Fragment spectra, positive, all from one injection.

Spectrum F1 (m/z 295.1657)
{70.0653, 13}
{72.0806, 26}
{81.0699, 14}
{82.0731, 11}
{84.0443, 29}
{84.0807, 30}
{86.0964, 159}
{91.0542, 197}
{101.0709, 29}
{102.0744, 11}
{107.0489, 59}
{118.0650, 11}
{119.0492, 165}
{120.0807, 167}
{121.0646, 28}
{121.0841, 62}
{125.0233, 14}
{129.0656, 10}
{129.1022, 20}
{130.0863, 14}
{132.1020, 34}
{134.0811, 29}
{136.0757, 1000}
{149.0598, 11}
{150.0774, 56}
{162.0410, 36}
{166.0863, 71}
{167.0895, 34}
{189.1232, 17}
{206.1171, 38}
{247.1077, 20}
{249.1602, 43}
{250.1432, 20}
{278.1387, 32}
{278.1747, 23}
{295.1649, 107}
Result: Tentative: H-Tyr-Leu-OH (C15H22N2O4, [M+H]+), CC(C)CC(NC(=O)C(N)Cc1ccc(O)cc1)C(=O)O, or a close isomer. Eluted at 207 s.
Peak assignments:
  70.0653 C4H8N+
  72.0806 C4H10N+
  84.0443 C4H6NO+
  84.0807 C5H10N+
  86.0964 C5H12N+
  91.0542 C7H7+
  119.0492 C8H7O+
  120.0807 C8H10N+
  121.0646 C8H9O+
  129.1022 C6H13N2O+
  130.0863 C6H12NO2+
  132.1020 C6H14NO2+
  136.0757 C8H10NO+
  166.0863 C9H12NO2+
  249.1602 C14H21N2O2+ (CH2O2 lost)
  250.1432 C14H20NO3+ (CH3NO lost)
  278.1387 C15H20NO4+ (NH3 lost)
  295.1649 C15H23N2O4+ precursor

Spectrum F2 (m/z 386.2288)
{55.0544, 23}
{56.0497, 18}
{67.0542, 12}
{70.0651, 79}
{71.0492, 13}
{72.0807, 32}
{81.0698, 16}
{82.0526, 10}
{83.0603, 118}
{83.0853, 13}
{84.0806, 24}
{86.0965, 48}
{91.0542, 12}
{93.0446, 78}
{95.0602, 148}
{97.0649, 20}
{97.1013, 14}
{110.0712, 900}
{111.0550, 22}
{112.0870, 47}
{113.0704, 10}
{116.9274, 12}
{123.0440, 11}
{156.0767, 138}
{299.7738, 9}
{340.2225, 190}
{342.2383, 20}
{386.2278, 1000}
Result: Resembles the [M+H]+ spectrum of a known compound (CCCCCC(C)NC(Cc1cnc[nH]1)C(=O)O, m/z 254.1863); the precursor differs by +C5H8O4. Likely C18H31N3O6, observed as [M+H]+. The link is tentative. Eluted at 204 s.
Peak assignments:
  83.0603 C4H7N2+
  93.0446 C5H5N2+
  95.0602 C5H7N2+
  110.0712 C5H8N3+
  112.0870 C5H10N3+
  156.0767 C6H10N3O2+
  340.2225 C17H30N3O4+ (CH2O2 lost)
  342.2383 C17H32N3O4+ (CO2 lost)
  386.2278 C18H32N3O6+ precursor

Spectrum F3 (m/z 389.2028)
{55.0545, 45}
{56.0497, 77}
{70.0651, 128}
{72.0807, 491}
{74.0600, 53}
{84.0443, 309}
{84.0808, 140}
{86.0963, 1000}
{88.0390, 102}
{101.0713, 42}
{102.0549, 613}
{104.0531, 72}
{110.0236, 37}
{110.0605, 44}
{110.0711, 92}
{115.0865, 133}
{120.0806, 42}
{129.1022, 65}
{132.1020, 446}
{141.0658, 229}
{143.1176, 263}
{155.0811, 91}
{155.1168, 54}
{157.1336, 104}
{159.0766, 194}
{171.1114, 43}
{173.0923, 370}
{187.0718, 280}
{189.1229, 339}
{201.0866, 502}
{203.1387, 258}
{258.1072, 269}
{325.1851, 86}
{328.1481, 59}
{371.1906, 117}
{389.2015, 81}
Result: Ion C16H29N4O7+, likely [M+H]+ of C16H28N4O7; structure open. Confidence 0.97. Eluted at 203 s.
Peak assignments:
  55.0545 C4H7+
  56.0497 C3H6N+
  70.0651 C4H8N+
  72.0807 C4H10N+
  74.0600 C3H8NO+
  84.0443 C4H6NO+
  84.0808 C5H10N+
  86.0963 C5H12N+
  88.0390 C3H6NO2+
  101.0713 C4H9N2O+
  102.0549 C4H8NO2+
  110.0605 C6H8NO+
  110.0711 C5H8N3+
  115.0865 C5H11N2O+
  120.0806 C8H10N+
  129.1022 C6H13N2O+
  132.1020 C6H14NO2+
  141.0658 C6H9N2O2+
  143.1176 C7H15N2O+
  155.0811 C7H11N2O2+
  155.1168 C8H15N2O+
  157.1336 C8H17N2O+
  159.0766 C6H11N2O3+
  173.0923 C7H13N2O3+
  187.0718 C7H11N2O4+
  189.1229 C8H17N2O3+
  201.0866 C8H13N2O4+
  203.1387 C9H19N2O3+
  258.1072 C10H16N3O5+
  371.1906 C16H27N4O6+ (H2O lost)
  389.2015 C16H29N4O7+ precursor

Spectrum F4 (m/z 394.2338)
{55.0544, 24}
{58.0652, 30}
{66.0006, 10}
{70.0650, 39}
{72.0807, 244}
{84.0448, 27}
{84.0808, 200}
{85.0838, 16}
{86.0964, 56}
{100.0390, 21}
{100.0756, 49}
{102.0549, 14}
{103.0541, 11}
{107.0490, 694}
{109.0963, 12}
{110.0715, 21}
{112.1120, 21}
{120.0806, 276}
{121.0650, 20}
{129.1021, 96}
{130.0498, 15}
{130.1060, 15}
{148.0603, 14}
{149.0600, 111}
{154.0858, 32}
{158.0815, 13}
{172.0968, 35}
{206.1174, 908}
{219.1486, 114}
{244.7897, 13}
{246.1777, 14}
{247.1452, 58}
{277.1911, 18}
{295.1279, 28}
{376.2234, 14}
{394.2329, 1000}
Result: Ion C20H32N3O5+, likely [M+H]+ of C20H31N3O5; structure open. Class: Phenols. Confidence 0.88. Eluted at 204 s.
Peak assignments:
  70.0650 C4H8N+
  72.0807 C4H10N+
  84.0808 C5H10N+
  86.0964 C5H12N+
  100.0756 C5H10NO+
  107.0490 C7H7O+
  120.0806 C8H10N+
  129.1021 C6H13N2O+
  149.0600 C9H9O2+
  206.1174 C12H16NO2+
  219.1486 C13H19N2O+
  394.2329 C20H32N3O5+ precursor
Candidates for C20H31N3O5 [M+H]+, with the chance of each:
  O=C(O)CCC(=O)NCCCCNCCCNC(=O)CCc1ccc(O)cc1 (in silico) 0.21
  not listed 0.79

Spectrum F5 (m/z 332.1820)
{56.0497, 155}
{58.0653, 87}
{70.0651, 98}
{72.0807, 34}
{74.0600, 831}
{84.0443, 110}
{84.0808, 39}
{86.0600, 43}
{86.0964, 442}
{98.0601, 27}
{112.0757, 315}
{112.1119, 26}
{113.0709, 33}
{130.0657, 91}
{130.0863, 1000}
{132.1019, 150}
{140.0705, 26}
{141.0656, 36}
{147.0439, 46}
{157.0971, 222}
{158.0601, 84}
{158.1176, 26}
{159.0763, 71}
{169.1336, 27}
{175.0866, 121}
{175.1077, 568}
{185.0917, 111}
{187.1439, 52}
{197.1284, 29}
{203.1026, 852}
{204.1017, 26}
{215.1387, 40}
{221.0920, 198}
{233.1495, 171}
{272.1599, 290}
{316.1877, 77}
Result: Ion formula C14H26N3O6+; adduct and structure open. Class: Carboxylic acids and derivatives. Confidence 0.93. Eluted at 204 s.
Peak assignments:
  56.0497 C3H6N+
  58.0653 C3H8N+
  70.0651 C4H8N+
  74.0600 C3H8NO+
  84.0443 C4H6NO+
  86.0600 C4H8NO+
  86.0964 C5H12N+
  112.0757 C6H10NO+
  130.0657 C9H8N+
  130.0863 C6H12NO2+
  132.1019 C6H14NO2+
  147.0439 C9H7O2+
  157.0971 C7H13N2O2+
  158.0601 C10H8NO+
  159.0763 C6H11N2O3+
  175.0866 C10H11N2O+
  175.1077 C7H15N2O3+
  185.0917 C8H13N2O3+
  187.1439 C9H19N2O2+
  203.1026 C8H15N2O4+
  221.0920 C11H13N2O3+
  233.1495 C10H21N2O4+ (C4H5NO2 lost)
  272.1599 C12H22N3O4+ (C2H4O2 lost)

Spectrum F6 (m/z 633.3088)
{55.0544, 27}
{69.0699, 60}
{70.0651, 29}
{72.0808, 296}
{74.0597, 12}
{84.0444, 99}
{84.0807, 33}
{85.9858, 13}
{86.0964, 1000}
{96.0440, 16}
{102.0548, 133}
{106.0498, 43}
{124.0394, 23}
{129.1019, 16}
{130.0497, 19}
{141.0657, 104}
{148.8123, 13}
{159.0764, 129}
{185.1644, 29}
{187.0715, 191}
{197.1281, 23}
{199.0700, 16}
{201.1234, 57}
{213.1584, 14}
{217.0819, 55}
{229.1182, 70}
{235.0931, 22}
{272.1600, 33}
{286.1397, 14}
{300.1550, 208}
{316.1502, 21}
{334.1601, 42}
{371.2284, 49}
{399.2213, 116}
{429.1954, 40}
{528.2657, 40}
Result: Ion C26H45N6O12+, likely [M+H]+ of C26H44N6O12; structure open. Class: Carboxylic acids and derivatives. Confidence 0.99. Eluted at 204 s.
Peak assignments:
  69.0699 C5H9+
  72.0808 C4H10N+
  84.0444 C4H6NO+
  86.0964 C5H12N+
  102.0548 C4H8NO2+
  106.0498 C3H8NO3+
  141.0657 C6H9N2O2+
  159.0764 C6H11N2O3+
  187.0715 C7H11N2O4+
  201.1234 C9H17N2O3+
  217.0819 C8H13N2O5+
  229.1182 C10H17N2O4+
  300.1550 C13H22N3O5+
  528.2657 C23H38N5O9+
Candidates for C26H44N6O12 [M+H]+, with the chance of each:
  CCC(C)C(NC(=O)C(CCC(=O)O)NC(=O)CN)C(=O)NC(C(=O)NC(CCC(=O)O)C(=O)NC(CO)C(=O)O)C(C)C (in silico) 0.15
  not listed 0.85

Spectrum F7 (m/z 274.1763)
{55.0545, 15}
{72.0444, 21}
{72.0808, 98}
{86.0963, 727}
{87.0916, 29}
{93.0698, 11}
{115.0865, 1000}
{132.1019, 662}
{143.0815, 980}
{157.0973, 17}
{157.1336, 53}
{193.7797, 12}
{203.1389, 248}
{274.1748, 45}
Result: Ion C12H24N3O4+, likely [M+H]+ of C12H23N3O4; structure open. Confidence 1.00. Eluted at 202 s.
Peak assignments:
  72.0808 C4H10N+
  86.0963 C5H12N+
  115.0865 C5H11N2O+
  132.1019 C6H14NO2+
  143.0815 C6H11N2O2+
  157.1336 C8H17N2O+
  203.1389 C9H19N2O3+ (C3H5NO lost)
  274.1748 C12H24N3O4+ precursor
Candidates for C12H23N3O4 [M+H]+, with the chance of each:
  Ala-Ala-Leu, CC(C)CC(NC(=O)C(C)NC(=O)C(C)N)C(=O)O 0.19
  Ala-Ala-Ile, CCC(C)C(NC(=O)C(C)NC(=O)C(C)N)C(=O)O 0.14
  not listed 0.67

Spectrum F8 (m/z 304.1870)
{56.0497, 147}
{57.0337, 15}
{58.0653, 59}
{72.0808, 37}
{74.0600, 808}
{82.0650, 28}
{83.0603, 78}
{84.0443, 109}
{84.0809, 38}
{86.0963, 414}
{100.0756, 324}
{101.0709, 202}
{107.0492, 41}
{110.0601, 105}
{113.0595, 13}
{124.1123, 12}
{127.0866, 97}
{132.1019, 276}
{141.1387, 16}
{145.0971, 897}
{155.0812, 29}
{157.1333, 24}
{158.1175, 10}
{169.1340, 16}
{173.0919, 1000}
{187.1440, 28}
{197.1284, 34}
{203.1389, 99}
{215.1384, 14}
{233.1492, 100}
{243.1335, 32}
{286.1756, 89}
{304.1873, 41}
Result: Ion C13H26N3O5+, likely [M+H]+ of C13H25N3O5; structure open. Class: Polypeptides. Confidence 1.00. Eluted at 203 s.
Peak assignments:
  56.0497 C3H6N+
  58.0653 C3H8N+
  74.0600 C3H8NO+
  83.0603 C4H7N2+
  84.0443 C4H6NO+
  86.0963 C5H12N+
  100.0756 C5H10NO+
  101.0709 C4H9N2O+
  107.0492 C7H7O+
  110.0601 C6H8NO+
  127.0866 C6H11N2O+
  132.1019 C6H14NO2+
  145.0971 C6H13N2O2+
  173.0919 C7H13N2O3+
  203.1389 C9H19N2O3+
  233.1492 C10H21N2O4+ (C3H5NO lost)
  286.1756 C13H24N3O4+ (H2O lost)
  304.1873 C13H26N3O5+ precursor
Candidates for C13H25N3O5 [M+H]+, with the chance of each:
  Ala-Thr-Leu, CC(C)CC(NC(=O)C(NC(=O)C(C)N)C(C)O)C(=O)O 0.11
  Thr-Ala-Leu, CC(C)CC(NC(=O)C(C)NC(=O)C(N)C(C)O)C(=O)O 0.06
  Ala-Thr-Ile, CCC(C)C(NC(=O)C(NC(=O)C(C)N)C(C)O)C(=O)O 0.04
  not listed 0.79

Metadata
Sample origin: Mus musculus
Mass spectrometer: Q Exactive
Title: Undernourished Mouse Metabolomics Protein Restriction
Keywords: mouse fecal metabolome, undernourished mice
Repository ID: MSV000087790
